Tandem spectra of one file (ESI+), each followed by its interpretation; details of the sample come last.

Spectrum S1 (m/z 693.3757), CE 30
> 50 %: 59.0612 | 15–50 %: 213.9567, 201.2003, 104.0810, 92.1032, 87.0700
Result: No confident match or formula. RT = 1.4 min

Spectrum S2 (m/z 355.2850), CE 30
> 50 %: 355.2860 [C21H39O4+ precursor], 155.1434 [C10H19O+], 141.1276 [C9H17O+], 109.1017 [C8H13+], 95.0861 [C7H11+], 83.0863 [C6H11+], 81.0707 [C6H9+], 71.0864 [C5H11+], 69.0708 [C5H9+], 57.0709 [C4H9+] | 15–50 %: 299.2591 [C18H35O3+ loss of C3H4O], 263.2369, 253.2518, 245.2266, 235.2423, 137.1328 [C10H17+], 133.1014 [C10H13+], 123.1173 [C9H15+], 111.1174 [C8H15+], 97.1018 [C7H13+], 85.1018 [C6H13+], 67.0552 [C5H7+]
Result: Composition C21H39O4+; not identified further. Confidence 1.00. RT = 1.4 min

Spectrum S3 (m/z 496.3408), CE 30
> 50 %: 184.0735 [C5H15NO4P+] | 4–15 %: 125.0002 [C2H6O4P+], 86.0972 [C5H12N+]
Result: Composition C24H51NO7P+; not identified further. Confidence 1.00. RT = 1.4 min

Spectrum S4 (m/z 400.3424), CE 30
> 50 %: 92.1021, 88.1126 [C5H14N+], 85.0290 [C4H5O2+] | 15–50 %: 400.3435 [C23H46NO4+ precursor], 59.9940, 54.9845
Result: Composition C23H46NO4+; not identified further. Class: Fatty Acyls. Confidence 0.90. RT = 1.4 min

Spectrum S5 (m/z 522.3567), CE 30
> 50 %: 184.0735 [C5H15NO4P+] | 4–15 %: 92.1042, 86.0972 [C5H12N+]
Result: [M+H]+ of LPC 18:1, C26H52NO7P (rule-based lipid annotation). Double-bond position and branching are not determined. RT = 1.5 min

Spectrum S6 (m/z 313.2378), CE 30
> 50 %: 95.0862 [C7H11+], 91.0550 [C7H7+] | 15–50 %: 149.0250, 109.1019 [C8H13+], 92.1049, 83.0861 [C6H11+], 71.0864 [C5H11+], 69.0705 [C5H9+], 57.0709 [C4H9+], 55.0550 [C4H7+]
Result: Composition C18H33O4+; not identified further. Confidence 0.99. RT = 1.5 min

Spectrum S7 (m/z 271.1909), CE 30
> 50 %: 95.0862 [C7H11+], 92.1025 | 15–50 %: 271.1901 [C15H27O4+ precursor], 161.1320, 109.1011 [C8H13+], 83.0862 [C6H11+], 81.0708 [C6H9+] | 4–15 %: 69.0710 [C5H9+]
Result: Composition C15H27O4+; not identified further. Confidence 0.99. RT = 1.6 min

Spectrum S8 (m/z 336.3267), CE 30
> 50 %: 319.2990, 97.1019 [C7H13+], 95.0863 [C7H11+], 92.1007 | 15–50 %: 140.1850, 138.1579, 121.1021 [C9H13+], 109.1016 [C8H13+], 92.1059, 83.0864 [C6H11+], 81.0709 [C6H9+], 69.0710 [C5H9+], 55.0551 [C4H7+]
Result: Composition C22H42NO+; not identified further. Confidence 0.96. RT = 1.7 min

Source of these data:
Organism or sample type: Homo sapiens
Instrument: Thermo Q Exactive Orbitrap
Run details: material: melanoma cells; extract: methanol; strain: A375; method: positive ion mode, C18 reversed phase; chromatography: Reversed phase; Phenomenex Kinetex C18 (30 x 2.1mm,1.7 um)
Dataset: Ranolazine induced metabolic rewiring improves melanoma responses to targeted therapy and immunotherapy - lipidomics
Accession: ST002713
